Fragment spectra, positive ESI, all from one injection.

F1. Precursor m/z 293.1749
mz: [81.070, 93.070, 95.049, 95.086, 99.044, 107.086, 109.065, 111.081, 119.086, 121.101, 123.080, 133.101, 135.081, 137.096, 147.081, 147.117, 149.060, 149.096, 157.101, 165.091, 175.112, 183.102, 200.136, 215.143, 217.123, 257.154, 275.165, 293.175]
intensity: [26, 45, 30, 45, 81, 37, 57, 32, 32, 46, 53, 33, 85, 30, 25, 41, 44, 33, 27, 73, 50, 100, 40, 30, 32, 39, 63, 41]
assignment: ["C6H9+", "C7H9+", "C6H7O+", "C7H11+", "C5H7O2+", "C8H11+", "C7H9O+", "C7H11O+", "C9H11+", null, null, null, null, null, "C10H11O+", "C11H15+", "C9H9O2+", null, "C12H13+", null, "C12H15O+", "C10H15O3+", null, "C15H19O+ (C2H6O3 lost)", "C14H17O2+ (C3H8O2 lost)", "C17H21O2+ (2 H2O lost)", "C17H23O3+ (H2O lost)", "precursor"]
Assignment: The ion is C17H25O4+. It comes off at 7.8 min.

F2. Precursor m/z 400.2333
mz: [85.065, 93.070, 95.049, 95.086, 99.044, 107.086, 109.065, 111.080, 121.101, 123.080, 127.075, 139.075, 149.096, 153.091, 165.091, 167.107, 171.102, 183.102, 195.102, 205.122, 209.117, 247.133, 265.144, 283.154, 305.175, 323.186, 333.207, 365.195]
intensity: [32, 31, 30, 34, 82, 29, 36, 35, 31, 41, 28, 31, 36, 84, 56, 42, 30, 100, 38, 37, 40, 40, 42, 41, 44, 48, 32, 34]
assignment: ["C5H9O+", "C7H9+", "C6H7O+", "C7H11+", "C5H7O2+", "C8H11+", "C7H9O+", "C7H11O+", null, null, null, "C8H11O2+", null, null, null, null, "C9H15O3+", "C10H15O3+", "C11H15O3+", "C13H17O2+", "C12H17O3+", null, "C15H21O4+", "C15H23O5+", "C18H25O4+ (C2H9NO3 lost)", "C18H27O5+ (C2H7NO2 lost)", null, "C20H29O6+ (H2O + NH3 lost)"]
Assignment: Likely formula C20H30O7 ([M+NH4]+, ion C20H34NO7+). It comes off at 7.8 min.

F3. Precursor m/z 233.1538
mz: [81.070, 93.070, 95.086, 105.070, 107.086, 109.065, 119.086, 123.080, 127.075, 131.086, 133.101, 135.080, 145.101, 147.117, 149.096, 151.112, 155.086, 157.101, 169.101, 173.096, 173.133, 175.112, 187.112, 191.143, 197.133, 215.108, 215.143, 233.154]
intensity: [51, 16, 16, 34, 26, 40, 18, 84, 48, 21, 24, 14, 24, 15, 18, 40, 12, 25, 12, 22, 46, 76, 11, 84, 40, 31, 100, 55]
assignment: ["C6H9+", "C7H9+", "C7H11+", "C8H9+", "C8H11+", "C7H9O+", "C9H11+", null, null, "C10H11+", null, null, "C11H13+ (C4H8O2 lost)", "C11H15+ (C4H6O2 lost)", null, "C10H15O+ (C5H6O lost)", "C12H11+ (C3H10O2 lost)", "C12H13+ (C3H8O2 lost)", "C13H13+ (C2H8O2 lost)", "C12H13O+ (C3H8O lost)", "C13H17+ (C2H4O2 lost)", "C12H15O+ (C3H6O lost)", "C13H15O+ (C2H6O lost)", "C13H19O+ (C2H2O lost)", "C15H17+ (2 H2O lost)", null, "C15H19O+ (H2O lost)", "precursor"]
Assignment: The ion is C15H21O2+. It comes off at 7.8 min.

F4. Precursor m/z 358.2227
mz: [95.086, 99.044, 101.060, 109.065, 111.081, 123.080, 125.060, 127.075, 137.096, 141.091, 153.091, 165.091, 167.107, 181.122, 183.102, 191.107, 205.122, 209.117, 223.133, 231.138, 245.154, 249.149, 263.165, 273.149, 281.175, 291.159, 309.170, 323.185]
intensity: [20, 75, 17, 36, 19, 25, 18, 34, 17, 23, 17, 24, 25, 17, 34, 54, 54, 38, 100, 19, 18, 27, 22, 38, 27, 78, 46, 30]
assignment: ["C7H11+", "C5H7O2+", "C5H9O2+", "C7H9O+", "C7H11O+", null, null, null, null, "C8H13O2+", null, null, null, "C11H17O2+", "C10H15O3+", "C12H15O2+", null, "C12H17O3+", "C13H19O3+", "C15H19O2+", "C16H21O2+", "C15H21O3+", "C16H23O3+ (C2H9NO3 lost)", "C17H21O3+ (CH11NO3 lost)", "C16H25O4+ (C2H7NO2 lost)", "C17H23O4+ (CH9NO2 lost)", "C17H25O5+ (CH7NO lost)", "C18H27O5+ (H2O + NH3 lost)"]
Assignment: Likely formula C18H28O6 ([M+NH4]+, ion C18H32NO6+). It comes off at 7.8 min.

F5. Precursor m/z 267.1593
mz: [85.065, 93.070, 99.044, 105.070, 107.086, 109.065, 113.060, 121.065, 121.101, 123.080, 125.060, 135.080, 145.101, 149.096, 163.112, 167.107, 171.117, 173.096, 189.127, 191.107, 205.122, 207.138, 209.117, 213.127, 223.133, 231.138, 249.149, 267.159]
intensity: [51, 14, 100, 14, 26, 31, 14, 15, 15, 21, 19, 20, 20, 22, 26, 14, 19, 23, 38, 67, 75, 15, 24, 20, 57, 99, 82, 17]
assignment: ["C5H9O+", "C7H9+", "C5H7O2+", "C8H9+", "C8H11+", "C7H9O+", "C6H9O2+", null, null, null, null, null, "C11H13+", null, "C11H15O+", null, "C13H15+ (C2H8O4 lost)", "C12H13O+ (C3H10O3 lost)", "C13H17O+ (C2H6O3 lost)", "C12H15O2+ (C3H8O2 lost)", "C13H17O2+ (C2H6O2 lost)", "C13H19O2+ (C2H4O2 lost)", "C12H17O3+ (C3H6O lost)", "C15H17O+ (3 H2O lost)", "C13H19O3+ (C2H4O lost)", "C15H19O2+ (2 H2O lost)", "C15H21O3+ (H2O lost)", "precursor"]
Assignment: The ion is C15H23O4+. It comes off at 7.8 min.

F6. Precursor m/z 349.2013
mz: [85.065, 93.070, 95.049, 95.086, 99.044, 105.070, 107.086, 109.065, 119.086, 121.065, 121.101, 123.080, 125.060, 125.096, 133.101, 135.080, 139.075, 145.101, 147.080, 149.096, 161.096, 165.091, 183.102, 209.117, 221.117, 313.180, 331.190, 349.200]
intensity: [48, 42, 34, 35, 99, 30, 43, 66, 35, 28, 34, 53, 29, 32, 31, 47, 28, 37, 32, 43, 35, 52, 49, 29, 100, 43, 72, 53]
assignment: ["C5H9O+", "C7H9+", "C6H7O+", "C7H11+", "C5H7O2+", "C8H9+", "C8H11+", "C7H9O+", "C9H11+", null, null, null, null, null, null, null, "C8H11O2+", "C11H13+", "C10H11O+", null, "C11H13O+", null, "C10H15O3+", "C12H17O3+", "C13H17O3+", "C20H25O3+ (2 H2O lost)", "C20H27O4+ (H2O lost)", "precursor"]
Assignment: The ion is C20H29O5+. It comes off at 7.8 min.

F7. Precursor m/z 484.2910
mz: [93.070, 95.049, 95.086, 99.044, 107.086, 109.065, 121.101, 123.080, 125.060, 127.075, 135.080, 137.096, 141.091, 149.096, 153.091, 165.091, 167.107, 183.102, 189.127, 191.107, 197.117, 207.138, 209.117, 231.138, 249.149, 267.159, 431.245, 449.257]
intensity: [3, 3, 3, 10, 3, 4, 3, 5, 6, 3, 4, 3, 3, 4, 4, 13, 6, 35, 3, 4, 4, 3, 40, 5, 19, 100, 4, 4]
assignment: [null, null, null, "C5H7O2+", null, null, null, null, null, null, null, null, null, null, null, null, null, "C10H15O3+", null, "C12H15O2+", null, null, "C12H17O3+", "C15H19O2+", "C15H21O3+", "C15H23O4+", null, null]
Assignment: Likely formula C25H38O8 ([M+NH4]+, ion C25H42NO8+). It comes off at 7.9 min.

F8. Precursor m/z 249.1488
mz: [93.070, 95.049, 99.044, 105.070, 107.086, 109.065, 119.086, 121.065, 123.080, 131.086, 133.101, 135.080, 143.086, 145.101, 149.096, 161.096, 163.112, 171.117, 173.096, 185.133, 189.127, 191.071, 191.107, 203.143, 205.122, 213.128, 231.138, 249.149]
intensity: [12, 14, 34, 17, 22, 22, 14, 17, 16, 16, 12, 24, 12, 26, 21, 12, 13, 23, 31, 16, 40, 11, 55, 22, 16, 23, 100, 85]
assignment: ["C7H9+", "C6H7O+", "C5H7O2+", "C8H9+", "C8H11+", "C7H9O+", "C9H11+", null, null, "C10H11+", null, null, "C11H11+", "C11H13+", null, "C11H13O+ (C4H8O2 lost)", "C11H15O+ (C4H6O2 lost)", "C13H15+ (C2H6O3 lost)", "C12H13O+ (C3H8O2 lost)", "C14H17+ (CH2O2 + H2O lost)", "C13H17O+ (C2H4O2 lost)", "C11H11O3+ (C4H10 lost)", "C12H15O2+ (C3H6O lost)", "C14H19O+ (CH2O2 lost)", "C13H17O2+ (C2H4O lost)", "C15H17O+ (2 H2O lost)", "C15H19O2+ (H2O lost)", "precursor"]
Assignment: The ion is C15H21O3+. It comes off at 7.9 min.

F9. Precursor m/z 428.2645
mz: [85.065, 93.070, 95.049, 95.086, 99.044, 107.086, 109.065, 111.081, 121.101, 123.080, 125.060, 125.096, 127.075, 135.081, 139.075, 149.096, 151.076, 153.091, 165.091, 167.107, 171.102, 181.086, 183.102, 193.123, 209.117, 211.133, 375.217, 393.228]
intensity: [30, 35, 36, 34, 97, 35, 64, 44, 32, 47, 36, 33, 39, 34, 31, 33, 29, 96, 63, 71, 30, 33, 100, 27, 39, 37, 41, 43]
assignment: ["C5H9O+", "C7H9+", "C6H7O+", "C7H11+", "C5H7O2+", "C8H11+", "C7H9O+", "C7H11O+", null, null, null, null, null, null, "C8H11O2+", null, "C9H11O2+", null, null, null, "C9H15O3+", "C10H13O3+", "C10H15O3+", "C12H17O2+", "C12H17O3+", "C12H19O3+", "C22H31O5+ (2 H2O + NH3 lost)", "C22H33O6+ (H2O + NH3 lost)"]
Assignment: The ion is C22H38NO7+. It comes off at 7.9 min.

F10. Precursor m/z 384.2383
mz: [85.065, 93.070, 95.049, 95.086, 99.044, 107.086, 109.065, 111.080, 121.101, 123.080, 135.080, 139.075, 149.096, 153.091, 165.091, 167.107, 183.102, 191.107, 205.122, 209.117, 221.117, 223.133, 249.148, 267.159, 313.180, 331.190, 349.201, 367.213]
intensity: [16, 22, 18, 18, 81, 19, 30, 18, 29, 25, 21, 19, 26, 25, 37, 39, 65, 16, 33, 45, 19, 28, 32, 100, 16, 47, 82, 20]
assignment: ["C5H9O+", "C7H9+", "C6H7O+", "C7H11+", "C5H7O2+", "C8H11+", "C7H9O+", "C7H11O+", null, null, null, "C8H11O2+", null, null, null, null, "C10H15O3+", "C12H15O2+", "C13H17O2+", "C12H17O3+", "C13H17O3+", "C13H19O3+", "C15H21O3+", "C15H23O4+", "C20H25O3+ (H9NO3 lost)", "C20H27O4+ (2 H2O + NH3 lost)", "C20H29O5+ (H2O + NH3 lost)", null]
Assignment: Likely formula C20H30O6 ([M+NH4]+, ion C20H34NO6+). It comes off at 7.9 min.

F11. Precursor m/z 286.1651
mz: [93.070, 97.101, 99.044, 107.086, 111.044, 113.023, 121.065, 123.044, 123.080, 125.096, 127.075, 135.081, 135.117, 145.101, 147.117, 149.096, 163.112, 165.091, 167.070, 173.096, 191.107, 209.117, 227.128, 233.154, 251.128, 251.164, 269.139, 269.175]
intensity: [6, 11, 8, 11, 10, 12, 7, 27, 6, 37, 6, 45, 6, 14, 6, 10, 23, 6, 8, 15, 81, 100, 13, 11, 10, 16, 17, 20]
assignment: ["C7H9+", "C7H13+", "C5H7O2+", "C8H11+", "C6H7O2+", "C5H5O3+", null, "C7H7O2+", null, null, null, null, "C10H15+", "C11H13+", "C11H15+", null, "C11H15O+", null, "C9H11O3+", "C12H13O+", "C12H15O2+ (C2H9NO3 lost)", "C12H17O3+ (C2H7NO2 lost)", "C12H19O4+ (C2H5NO lost)", null, "C14H19O4+ (H2O + NH3 lost)", null, "C14H21O5+ (NH3 lost)", null]
Assignment: Likely formula C14H20O5 ([M+NH4]+, ion C14H24NO5+). It comes off at 7.9 min.
Possible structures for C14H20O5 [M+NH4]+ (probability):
  0.15 Pectinolide C, CCCCC(C=CC1OC(=O)C=CC1O)OC(C)=O
  0.85 none of these

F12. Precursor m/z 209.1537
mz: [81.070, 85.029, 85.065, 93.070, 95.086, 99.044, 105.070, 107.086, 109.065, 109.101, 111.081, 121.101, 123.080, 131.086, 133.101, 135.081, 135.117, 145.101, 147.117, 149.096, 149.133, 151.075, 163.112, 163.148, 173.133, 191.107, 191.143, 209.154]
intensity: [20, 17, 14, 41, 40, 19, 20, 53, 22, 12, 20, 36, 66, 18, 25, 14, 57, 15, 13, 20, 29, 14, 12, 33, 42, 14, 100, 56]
assignment: ["C6H9+", "C4H5O2+", "C5H9O+", "C7H9+", "C7H11+", "C5H7O2+", "C8H9+", "C8H11+", "C7H9O+", "C8H13+", "C7H11O+ (C6H10O lost)", null, null, "C10H11+ (C3H10O2 lost)", null, null, "C10H15+ (C3H6O2 lost)", "C11H13+ (C2H8O2 lost)", "C11H15+ (C2H6O2 lost)", null, "C11H17+ (C2H4O2 lost)", "C9H11O2+ (C4H10 lost)", "C11H15O+ (C2H6O lost)", "C12H19+ (CH2O2 lost)", "C13H17+ (2 H2O lost)", null, "C13H19O+ (H2O lost)", "precursor"]
Assignment: The ion is C13H21O2+. It comes off at 7.9 min.

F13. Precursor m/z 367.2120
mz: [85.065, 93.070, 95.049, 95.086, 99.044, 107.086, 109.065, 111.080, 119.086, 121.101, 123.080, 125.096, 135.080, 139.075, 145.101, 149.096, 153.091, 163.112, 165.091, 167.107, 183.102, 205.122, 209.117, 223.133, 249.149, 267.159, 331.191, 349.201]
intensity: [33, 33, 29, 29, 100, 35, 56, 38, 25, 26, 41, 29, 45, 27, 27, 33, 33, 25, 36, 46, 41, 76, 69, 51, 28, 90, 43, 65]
assignment: ["C5H9O+", "C7H9+", "C6H7O+", "C7H11+", "C5H7O2+", "C8H11+", "C7H9O+", "C7H11O+", "C9H11+", null, null, null, null, "C8H11O2+", "C11H13+", null, null, "C11H15O+", null, null, "C10H15O3+", "C13H17O2+", "C12H17O3+", "C13H19O3+", "C15H21O3+", "C15H23O4+", "C20H27O4+ (2 H2O lost)", "C20H29O5+ (H2O lost)"]
Assignment: The ion is C20H31O6+. It comes off at 7.9 min.

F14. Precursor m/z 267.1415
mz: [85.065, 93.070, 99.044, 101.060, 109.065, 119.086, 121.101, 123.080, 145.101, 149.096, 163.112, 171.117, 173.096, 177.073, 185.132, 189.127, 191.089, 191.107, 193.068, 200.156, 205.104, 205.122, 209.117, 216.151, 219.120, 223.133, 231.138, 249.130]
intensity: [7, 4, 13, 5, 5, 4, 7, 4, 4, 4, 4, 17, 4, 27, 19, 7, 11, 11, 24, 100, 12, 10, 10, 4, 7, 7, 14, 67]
assignment: ["C5H9O+", "C7H9+", "C5H7O2+", "C5H9O2+", "C7H9O+", null, null, null, "C11H13+", null, null, "C13H15+ (C2H8O2S lost)", "C12H13O+ (C3H10OS lost)", "C11H13S+ (C4H10O2 lost)", "C14H17+ (CH6O2S lost)", "C13H17O+ (C2H6OS lost)", "C12H15S+ (C3H8O2 lost)", "C12H15O2+ (C3H8S lost)", "C11H13OS+ (C4H10O lost)", "C15H20+•", "C13H17S+ (C2H6O2 lost)", "C13H17O2+ (C2H6S lost)", null, null, "C14H19S+ (CH4O2 lost)", null, "C15H19O2+ (H4S lost)", null]
Assignment: The ion is C15H23O2S+. It comes off at 7.9 min.

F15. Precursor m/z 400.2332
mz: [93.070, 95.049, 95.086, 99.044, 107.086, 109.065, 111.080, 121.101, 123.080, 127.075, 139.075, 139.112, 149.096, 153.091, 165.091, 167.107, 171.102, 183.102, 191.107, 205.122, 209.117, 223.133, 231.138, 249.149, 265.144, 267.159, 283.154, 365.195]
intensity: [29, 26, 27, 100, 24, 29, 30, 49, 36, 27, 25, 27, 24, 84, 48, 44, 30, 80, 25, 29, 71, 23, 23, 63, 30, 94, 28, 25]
assignment: ["C7H9+", "C6H7O+", "C7H11+", "C5H7O2+", "C8H11+", "C7H9O+", "C7H11O+", null, null, null, "C8H11O2+", "C9H15O+", null, null, null, null, "C9H15O3+", "C10H15O3+", "C12H15O2+", "C13H17O2+", "C12H17O3+", "C13H19O3+", null, "C15H21O3+", "C15H21O4+", "C15H23O4+", "C15H23O5+", "C20H29O6+ (H2O + NH3 lost)"]
Assignment: Likely formula C20H30O7 ([M+NH4]+, ion C20H34NO7+). It comes off at 7.9 min.

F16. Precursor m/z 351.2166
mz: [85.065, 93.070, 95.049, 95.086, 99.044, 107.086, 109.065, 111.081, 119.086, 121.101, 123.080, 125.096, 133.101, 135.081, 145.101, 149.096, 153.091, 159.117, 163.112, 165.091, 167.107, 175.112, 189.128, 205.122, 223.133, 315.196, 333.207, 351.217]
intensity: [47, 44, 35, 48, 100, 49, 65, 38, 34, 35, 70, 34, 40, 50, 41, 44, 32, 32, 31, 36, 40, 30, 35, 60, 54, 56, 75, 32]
assignment: ["C5H9O+", "C7H9+", "C6H7O+", "C7H11+", "C5H7O2+", "C8H11+", "C7H9O+", "C7H11O+", "C9H11+", null, null, null, null, null, "C11H13+", null, null, "C12H15+", "C11H15O+", null, null, "C12H15O+", "C13H17O+", "C13H17O2+", "C13H19O3+", "C20H27O3+ (2 H2O lost)", "C20H29O4+ (H2O lost)", "precursor"]
Assignment: The ion is C20H31O5+. It comes off at 7.9 min.

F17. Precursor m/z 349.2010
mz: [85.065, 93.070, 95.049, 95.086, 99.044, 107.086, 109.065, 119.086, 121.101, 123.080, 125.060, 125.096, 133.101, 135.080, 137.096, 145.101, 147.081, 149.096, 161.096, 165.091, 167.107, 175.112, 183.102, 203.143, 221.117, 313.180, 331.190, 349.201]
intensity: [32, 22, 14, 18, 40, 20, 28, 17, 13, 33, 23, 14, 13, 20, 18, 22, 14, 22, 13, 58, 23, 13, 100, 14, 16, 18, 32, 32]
assignment: ["C5H9O+", "C7H9+", "C6H7O+", "C7H11+", "C5H7O2+", "C8H11+", "C7H9O+", "C9H11+", null, null, null, null, null, null, null, "C11H13+", "C10H11O+", null, "C11H13O+", null, null, "C12H15O+", "C10H15O3+", "C14H19O+", "C13H17O3+", "C20H25O3+ (2 H2O lost)", "C20H27O4+ (H2O lost)", "precursor"]
Assignment: The ion is C20H29O5+. It comes off at 7.9 min.

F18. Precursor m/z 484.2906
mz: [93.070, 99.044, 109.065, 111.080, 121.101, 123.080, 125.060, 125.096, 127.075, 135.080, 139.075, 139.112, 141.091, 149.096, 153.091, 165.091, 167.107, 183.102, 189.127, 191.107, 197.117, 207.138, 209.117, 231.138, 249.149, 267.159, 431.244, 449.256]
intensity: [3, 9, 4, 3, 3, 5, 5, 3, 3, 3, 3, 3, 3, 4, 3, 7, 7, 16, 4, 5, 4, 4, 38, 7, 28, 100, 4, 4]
assignment: [null, "C5H7O2+", null, null, null, null, null, null, null, null, null, null, null, null, null, null, null, "C10H15O3+", "C13H17O+", "C12H15O2+", "C11H17O3+", "C13H19O2+", "C12H17O3+", "C15H19O2+", "C15H21O3+", "C15H23O4+", "C25H35O6+ (2 H2O + NH3 lost)", null]
Assignment: Likely formula C25H38O8 ([M+NH4]+, ion C25H42NO8+). It comes off at 8.0 min.

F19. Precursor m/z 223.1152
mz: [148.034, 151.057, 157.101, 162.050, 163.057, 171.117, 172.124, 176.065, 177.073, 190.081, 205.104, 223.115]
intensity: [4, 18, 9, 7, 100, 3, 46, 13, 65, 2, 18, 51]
assignment: [null, "C9H11S+ (C4H8O lost)", "C12H13+ (CH6OS lost)", null, "C10H11S+ (C3H8O lost)", null, "C13H16+•", "C11H12S+•", "C11H13S+ (C2H6O lost)", null, "C13H17S+ (H2O lost)", "precursor"]
Assignment: The ion is C13H19OS+. Likely class: Thiophenols. It comes off at 8.0 min.

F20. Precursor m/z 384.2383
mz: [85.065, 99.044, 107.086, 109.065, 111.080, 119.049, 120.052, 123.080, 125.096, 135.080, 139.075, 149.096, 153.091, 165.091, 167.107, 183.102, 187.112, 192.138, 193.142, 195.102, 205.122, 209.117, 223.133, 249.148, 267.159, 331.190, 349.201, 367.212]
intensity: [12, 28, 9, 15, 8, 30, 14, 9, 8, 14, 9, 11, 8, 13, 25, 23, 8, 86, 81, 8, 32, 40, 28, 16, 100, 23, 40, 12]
assignment: ["C5H9O+", "C5H7O2+", "C8H11+", "C7H9O+", "C7H11O+", "C8H7O+", null, null, null, null, "C8H11O2+", null, null, null, null, "C10H15O3+", "C13H15O+", "C12H18NO+", null, "C11H15O3+", "C13H17O2+", "C12H17O3+", "C13H19O3+", "C15H21O3+", "C15H23O4+", "C20H27O4+ (2 H2O + NH3 lost)", "C20H29O5+ (H2O + NH3 lost)", "C20H31O6+ (NH3 lost)"]
Assignment: The ion is C20H34NO6+. It comes off at 8.0 min.

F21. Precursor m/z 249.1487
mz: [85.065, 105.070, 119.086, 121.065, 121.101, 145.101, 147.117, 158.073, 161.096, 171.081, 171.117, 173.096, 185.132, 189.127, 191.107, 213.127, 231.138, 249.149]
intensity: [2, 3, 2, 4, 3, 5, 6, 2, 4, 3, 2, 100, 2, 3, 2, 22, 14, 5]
assignment: [null, null, null, null, null, "C11H13+", "C11H15+", null, "C11H13O+ (C4H8O2 lost)", null, null, "C12H13O+ (C3H8O2 lost)", null, null, null, "C15H17O+ (2 H2O lost)", "C15H19O2+ (H2O lost)", "precursor"]
Assignment: The ion is C15H21O3+. Possibly an in-source product of F15. It comes off at 8.0 min.

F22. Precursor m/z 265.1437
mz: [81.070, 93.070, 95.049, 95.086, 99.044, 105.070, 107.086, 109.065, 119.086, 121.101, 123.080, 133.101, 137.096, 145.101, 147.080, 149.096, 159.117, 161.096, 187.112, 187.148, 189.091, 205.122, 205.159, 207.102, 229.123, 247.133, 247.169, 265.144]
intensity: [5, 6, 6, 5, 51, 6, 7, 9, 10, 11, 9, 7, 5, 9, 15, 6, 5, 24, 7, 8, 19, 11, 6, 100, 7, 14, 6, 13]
assignment: ["C6H9+", "C7H9+", "C6H7O+", "C7H11+", "C5H7O2+", "C8H9+", "C8H11+", "C7H9O+", "C9H11+", null, null, null, null, "C11H13+", "C10H11O+", null, "C12H15+", "C11H13O+", "C13H15O+ (C2H6O3 lost)", "C14H19+ (CH2O4 lost)", "C12H13O2+ (C3H8O2 lost)", "C13H17O2+ (C2H4O2 lost)", null, "C12H15O3+ (C3H6O lost)", "C15H17O2+ (2 H2O lost)", "C15H19O3+ (H2O lost)", null, "precursor"]
Assignment: The ion is C15H21O4+. It comes off at 8.0 min.

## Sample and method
Source given for the study: environmental samples
Acquired on: Q Exactive
Preparation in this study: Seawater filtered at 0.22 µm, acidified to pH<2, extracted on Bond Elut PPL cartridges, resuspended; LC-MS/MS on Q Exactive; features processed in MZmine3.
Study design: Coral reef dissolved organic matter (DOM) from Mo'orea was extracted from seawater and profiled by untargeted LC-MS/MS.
Material: seawater DOM (PPL extract)
Setting: coral reef, Mo'orea
Method: Q Exactive LC-MS/MS, PPL extract
Study: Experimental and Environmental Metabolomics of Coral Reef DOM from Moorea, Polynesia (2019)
